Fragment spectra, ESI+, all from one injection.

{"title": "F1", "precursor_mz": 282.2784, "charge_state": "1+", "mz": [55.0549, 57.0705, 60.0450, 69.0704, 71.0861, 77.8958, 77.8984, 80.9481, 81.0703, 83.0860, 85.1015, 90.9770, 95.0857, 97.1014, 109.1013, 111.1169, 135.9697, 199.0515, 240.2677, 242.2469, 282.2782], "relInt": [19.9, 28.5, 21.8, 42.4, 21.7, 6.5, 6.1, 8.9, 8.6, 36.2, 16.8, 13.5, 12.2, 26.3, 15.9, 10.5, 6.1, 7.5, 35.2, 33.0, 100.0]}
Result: The ion is C18H36NO+. tR 361 s.
Peak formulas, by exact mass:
  55.0549 C4H7+
  57.0705 C4H9+
  60.0450 C2H6NO+
  69.0704 C5H9+
  71.0861 C5H11+
  81.0703 C6H9+
  83.0860 C6H11+
  85.1015 C6H13+
  95.0857 C7H11+
  97.1014 C7H13+
  109.1013 C8H13+
  111.1169 C8H15+
  240.2677 C16H34N+ loss of C2H2O
  242.2469 C15H32NO+ loss of C3H4
  282.2782 C18H36NO+ (precursor)

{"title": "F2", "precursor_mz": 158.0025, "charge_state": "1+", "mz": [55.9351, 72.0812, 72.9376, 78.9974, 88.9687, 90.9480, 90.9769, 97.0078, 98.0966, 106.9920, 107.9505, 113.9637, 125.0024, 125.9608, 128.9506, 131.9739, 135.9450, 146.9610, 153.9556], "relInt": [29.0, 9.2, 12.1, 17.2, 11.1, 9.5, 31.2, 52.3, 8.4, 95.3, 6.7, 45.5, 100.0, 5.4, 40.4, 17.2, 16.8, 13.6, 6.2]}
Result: Unknown. tR 166 s.

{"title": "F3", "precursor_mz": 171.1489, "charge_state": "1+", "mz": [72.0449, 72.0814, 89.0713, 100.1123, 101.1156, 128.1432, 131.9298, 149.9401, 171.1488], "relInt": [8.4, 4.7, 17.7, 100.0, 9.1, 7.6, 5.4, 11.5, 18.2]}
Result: C9H19N2O+; most likely C9H18N2O as [M+H]+. No structure assigned. tR 347 s.
Peak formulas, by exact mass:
  72.0449 C3H6NO+ loss of C6H13N
  72.0814 C4H10N+ loss of C5H9NO
  89.0713 C3H9N2O+ loss of C6H10
  100.1123 C6H14N+ loss of C3H5NO
  128.1432 C8H18N+ loss of HNCO
  171.1488 C9H19N2O+ (precursor)
Chance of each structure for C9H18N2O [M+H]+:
  2-amino-N-cyclohexylpropanamide, CC(N)C(=O)NC1CCCCC1: 0.21
  not listed: 0.79

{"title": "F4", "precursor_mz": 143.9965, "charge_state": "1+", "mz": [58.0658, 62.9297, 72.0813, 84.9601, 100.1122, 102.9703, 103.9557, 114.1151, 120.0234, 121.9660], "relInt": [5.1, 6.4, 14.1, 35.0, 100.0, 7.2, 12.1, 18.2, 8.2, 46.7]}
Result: Not annotated. tR 239 s.

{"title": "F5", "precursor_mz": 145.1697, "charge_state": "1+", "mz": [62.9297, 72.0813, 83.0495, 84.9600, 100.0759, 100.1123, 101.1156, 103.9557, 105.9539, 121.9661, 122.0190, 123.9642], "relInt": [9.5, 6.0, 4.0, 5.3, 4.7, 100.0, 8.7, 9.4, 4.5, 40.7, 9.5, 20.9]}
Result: C8H21N2+; most likely C8H20N2 as [M+H]+. No structure assigned. Likely class: Organonitrogen compounds. tR 192 s.
Peak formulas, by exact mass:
  72.0813 C4H10N+ loss of C4H11N
  100.1123 C6H14N+ loss of C2H7N
Chance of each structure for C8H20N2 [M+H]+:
  N,N'-diethylbutane-1,4-diamine, CCNCCCCNCC: 0.27
  not listed: 0.73

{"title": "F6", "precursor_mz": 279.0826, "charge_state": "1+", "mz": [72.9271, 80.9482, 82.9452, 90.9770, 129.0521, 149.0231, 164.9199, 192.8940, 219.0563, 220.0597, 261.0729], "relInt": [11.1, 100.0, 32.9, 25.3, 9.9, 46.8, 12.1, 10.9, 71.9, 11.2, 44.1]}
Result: No annotation. tR 171 s.

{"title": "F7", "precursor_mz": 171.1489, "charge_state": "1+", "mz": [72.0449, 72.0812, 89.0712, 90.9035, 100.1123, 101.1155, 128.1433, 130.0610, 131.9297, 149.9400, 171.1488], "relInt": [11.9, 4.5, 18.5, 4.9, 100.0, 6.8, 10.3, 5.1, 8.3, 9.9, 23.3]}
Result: C9H19N2O+; most likely C9H18N2O as [M+H]+. No structure assigned. tR 368 s.
Peak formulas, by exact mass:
  72.0449 C3H6NO+ loss of C6H13N
  72.0812 C4H10N+ loss of C5H9NO
  89.0712 C3H9N2O+ loss of C6H10
  100.1123 C6H14N+ loss of C3H5NO
  128.1433 C8H18N+ loss of HNCO
  171.1488 C9H19N2O+ (precursor)
Chance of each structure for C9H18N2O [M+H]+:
  2-amino-N-cyclohexylpropanamide, CC(N)C(=O)NC1CCCCC1: 0.21
  not listed: 0.79

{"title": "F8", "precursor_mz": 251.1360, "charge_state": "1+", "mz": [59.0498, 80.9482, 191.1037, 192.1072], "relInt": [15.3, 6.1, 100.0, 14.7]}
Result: No annotation. tR 160 s.

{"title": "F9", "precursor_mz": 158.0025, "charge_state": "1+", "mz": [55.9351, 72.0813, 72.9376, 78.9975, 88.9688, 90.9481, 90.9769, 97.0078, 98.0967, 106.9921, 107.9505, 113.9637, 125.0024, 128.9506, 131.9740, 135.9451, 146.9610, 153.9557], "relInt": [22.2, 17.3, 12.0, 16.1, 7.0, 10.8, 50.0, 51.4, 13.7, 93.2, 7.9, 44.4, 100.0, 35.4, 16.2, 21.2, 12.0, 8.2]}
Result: Unknown. tR 191 s.

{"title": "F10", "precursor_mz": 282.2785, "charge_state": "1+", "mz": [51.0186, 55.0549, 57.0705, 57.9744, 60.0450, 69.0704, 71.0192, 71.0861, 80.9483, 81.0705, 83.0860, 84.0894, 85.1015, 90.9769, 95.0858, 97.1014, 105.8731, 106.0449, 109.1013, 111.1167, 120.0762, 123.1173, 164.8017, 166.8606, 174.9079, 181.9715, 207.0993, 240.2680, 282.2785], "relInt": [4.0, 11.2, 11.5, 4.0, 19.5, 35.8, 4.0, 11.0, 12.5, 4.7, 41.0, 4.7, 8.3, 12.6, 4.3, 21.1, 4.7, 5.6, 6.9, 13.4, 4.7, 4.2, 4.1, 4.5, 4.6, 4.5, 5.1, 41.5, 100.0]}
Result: The ion is C18H36NO+. tR 296 s.
Peak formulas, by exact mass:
  55.0549 C4H7+
  57.0705 C4H9+
  60.0450 C2H6NO+
  69.0704 C5H9+
  71.0861 C5H11+
  81.0705 C6H9+
  83.0860 C6H11+
  85.1015 C6H13+
  95.0858 C7H11+
  97.1014 C7H13+
  109.1013 C8H13+
  111.1167 C8H15+
  123.1173 C9H15+
  240.2680 C16H34N+ loss of C2H2O
  282.2785 C18H36NO+ (precursor)
Chance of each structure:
  N-[(E)-hexadec-2-enyl]acetamide, CCCCCCCCCCCCCC=CCNC(C)=O as [M+H]+: 0.44
  N-[(2S,3R)-3-hydroxyhexadecan-2-yl]acetamide, CCCCCCCCCCCCCC(O)C(C)NC(C)=O as [M+H-H2O]+: 0.08
  not listed: 0.48

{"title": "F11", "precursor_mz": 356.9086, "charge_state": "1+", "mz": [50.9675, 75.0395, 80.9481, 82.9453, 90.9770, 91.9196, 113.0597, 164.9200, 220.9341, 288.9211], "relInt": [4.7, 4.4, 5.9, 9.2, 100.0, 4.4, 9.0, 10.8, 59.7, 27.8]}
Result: No confident match or formula. tR 222 s.

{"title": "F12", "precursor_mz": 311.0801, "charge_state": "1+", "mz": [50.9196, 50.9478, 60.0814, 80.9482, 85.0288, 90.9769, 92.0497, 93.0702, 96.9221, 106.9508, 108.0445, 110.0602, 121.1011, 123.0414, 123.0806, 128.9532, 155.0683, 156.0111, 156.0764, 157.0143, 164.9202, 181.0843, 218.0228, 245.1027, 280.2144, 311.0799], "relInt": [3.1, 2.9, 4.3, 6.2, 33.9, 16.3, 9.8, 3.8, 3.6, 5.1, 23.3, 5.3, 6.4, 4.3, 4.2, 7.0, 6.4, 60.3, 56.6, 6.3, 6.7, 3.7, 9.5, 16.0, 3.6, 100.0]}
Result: C12H14N4O4S, [M+H]+: Sulfadimethoxine or an isomer (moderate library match). COc1cc(NS(=O)(=O)c2ccc(N)cc2)nc(OC)n1 The spectrum does not separate it from Sulfadoxine (COc1ncnc(NS(=O)(=O)c2ccc(N)cc2)c1OC). tR 209 s.
Peak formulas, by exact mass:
  92.0497 C6H6N+
  108.0445 C6H6NO+
  110.0602 C6H8NO+
  155.0683 C6H9N3O2+•
  156.0111 C6H6NO2S+
  156.0764 C6H10N3O2+
  218.0228 C6H8N3O4S+ loss of C6H7N
  245.1027 C12H13N4O2+ loss of H2O2S
  311.0799 C12H15N4O4S+ (precursor)

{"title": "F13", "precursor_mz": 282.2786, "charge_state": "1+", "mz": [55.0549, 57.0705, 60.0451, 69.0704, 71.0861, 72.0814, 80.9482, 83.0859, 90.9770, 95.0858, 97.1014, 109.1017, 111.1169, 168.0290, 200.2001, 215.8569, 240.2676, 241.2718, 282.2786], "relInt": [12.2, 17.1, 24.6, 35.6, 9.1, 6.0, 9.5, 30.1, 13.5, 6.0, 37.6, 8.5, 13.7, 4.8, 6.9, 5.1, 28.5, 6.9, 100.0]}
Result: The ion is C18H36NO+. tR 325 s.
Peak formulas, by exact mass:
  55.0549 C4H7+
  57.0705 C4H9+
  60.0451 C2H6NO+
  69.0704 C5H9+
  71.0861 C5H11+
  72.0814 C4H10N+
  83.0859 C6H11+
  95.0858 C7H11+
  97.1014 C7H13+
  109.1017 C8H13+
  111.1169 C8H15+
  200.2001 C12H26NO+ loss of C6H10
  240.2676 C16H34N+ loss of C2H2O
  282.2786 C18H36NO+ (precursor)

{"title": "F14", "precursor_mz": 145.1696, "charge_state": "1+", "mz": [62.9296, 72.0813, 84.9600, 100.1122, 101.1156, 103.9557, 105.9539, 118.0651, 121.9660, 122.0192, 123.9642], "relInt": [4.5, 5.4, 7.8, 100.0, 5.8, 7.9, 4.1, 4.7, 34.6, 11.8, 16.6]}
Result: C8H21N2+; most likely C8H20N2 as [M+H]+. No structure assigned. tR 177 s.
Peak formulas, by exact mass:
  72.0813 C4H10N+ loss of C4H11N
  100.1122 C6H14N+ loss of C2H7N
Chance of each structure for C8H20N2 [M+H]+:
  N,N'-diethylbutane-1,4-diamine, CCNCCCCNCC: 0.28
  not listed: 0.72

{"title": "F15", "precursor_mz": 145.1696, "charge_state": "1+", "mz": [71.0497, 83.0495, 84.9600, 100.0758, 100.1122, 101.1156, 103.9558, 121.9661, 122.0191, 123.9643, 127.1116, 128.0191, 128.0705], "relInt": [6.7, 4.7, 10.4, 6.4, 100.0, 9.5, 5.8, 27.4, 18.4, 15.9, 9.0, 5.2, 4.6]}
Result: C8H21N2+; most likely C8H20N2 as [M+H]+. No structure assigned. tR 154 s.
Peak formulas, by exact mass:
  100.1122 C6H14N+ loss of C2H7N
Chance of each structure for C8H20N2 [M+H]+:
  N,N'-diethylbutane-1,4-diamine, CCNCCCCNCC: 0.27
  not listed: 0.73

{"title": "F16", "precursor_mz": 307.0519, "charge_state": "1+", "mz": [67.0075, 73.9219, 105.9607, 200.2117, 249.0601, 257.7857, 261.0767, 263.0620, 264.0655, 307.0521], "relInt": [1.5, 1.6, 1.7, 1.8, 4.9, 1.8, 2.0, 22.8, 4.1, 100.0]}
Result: No annotation. tR 234 s.

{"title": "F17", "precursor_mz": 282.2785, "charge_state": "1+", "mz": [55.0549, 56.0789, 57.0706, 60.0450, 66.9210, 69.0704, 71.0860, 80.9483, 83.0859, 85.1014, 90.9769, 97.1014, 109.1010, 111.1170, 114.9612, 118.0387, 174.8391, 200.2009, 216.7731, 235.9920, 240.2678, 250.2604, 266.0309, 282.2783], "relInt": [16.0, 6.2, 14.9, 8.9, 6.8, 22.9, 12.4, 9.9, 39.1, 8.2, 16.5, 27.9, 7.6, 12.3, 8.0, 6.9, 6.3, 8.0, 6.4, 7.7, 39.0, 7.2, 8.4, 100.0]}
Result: The ion is C18H36NO+. tR 335 s.
Peak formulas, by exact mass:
  55.0549 C4H7+
  57.0706 C4H9+
  60.0450 C2H6NO+
  69.0704 C5H9+
  71.0860 C5H11+
  83.0859 C6H11+
  85.1014 C6H13+
  97.1014 C7H13+
  109.1010 C8H13+
  111.1170 C8H15+
  200.2009 C12H26NO+ loss of C6H10
  240.2678 C16H34N+ loss of C2H2O
  282.2783 C18H36NO+ (precursor)
Chance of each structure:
  CCCCCCC=CCCCCCCCCNC(C)=O as [M+H]+ (in silico): 0.08
  N-[(2S,3R)-3-hydroxyhexadecan-2-yl]acetamide, CCCCCCCCCCCCCC(O)C(C)NC(C)=O as [M+H-H2O]+: 0.04
  not listed: 0.88

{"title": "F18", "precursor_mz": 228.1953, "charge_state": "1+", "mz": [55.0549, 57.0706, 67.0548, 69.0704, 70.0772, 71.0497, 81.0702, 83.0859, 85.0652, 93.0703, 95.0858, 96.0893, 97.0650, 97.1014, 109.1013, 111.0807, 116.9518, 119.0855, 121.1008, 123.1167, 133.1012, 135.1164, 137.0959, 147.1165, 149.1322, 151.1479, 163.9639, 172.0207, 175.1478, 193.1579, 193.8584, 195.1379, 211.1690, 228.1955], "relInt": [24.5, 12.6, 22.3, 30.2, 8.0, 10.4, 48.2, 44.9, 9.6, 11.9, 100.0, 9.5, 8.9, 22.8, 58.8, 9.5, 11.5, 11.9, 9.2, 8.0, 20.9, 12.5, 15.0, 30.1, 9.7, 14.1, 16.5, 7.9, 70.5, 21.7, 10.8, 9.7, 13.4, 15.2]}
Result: The ion is C13H26NO2+. Likely class: Fatty Acyls. tR 234 s.
Peak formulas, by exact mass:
  55.0549 C4H7+
  57.0706 C4H9+
  67.0548 C5H7+
  69.0704 C5H9+
  71.0497 C4H7O+
  81.0702 C6H9+
  83.0859 C6H11+
  85.0652 C5H9O+
  93.0703 C7H9+
  95.0858 C7H11+
  97.0650 C6H9O+
  97.1014 C7H13+
  109.1013 C8H13+
  111.0807 C7H11O+
  119.0855 C9H11+
  121.1008 C9H13+
  123.1167 C9H15+
  133.1012 C10H13+ loss of C3H13NO2
  135.1164 C10H15+ loss of C3H11NO2
  147.1165 C11H15+ loss of C2H11NO2
  149.1322 C11H17+ loss of C2H9NO2
  151.1479 C11H19+ loss of C2H7NO2
  175.1478 C13H19+ loss of 2 H2O + NH3
  193.1579 C13H21O+ loss of H2O + NH3
  211.1690 C13H23O2+ loss of NH3
  228.1955 C13H26NO2+ (precursor)

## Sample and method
Organism or sample type: Homo sapiens
Acquired on: Q Exactive
Sample: material: blood plasma
Dataset: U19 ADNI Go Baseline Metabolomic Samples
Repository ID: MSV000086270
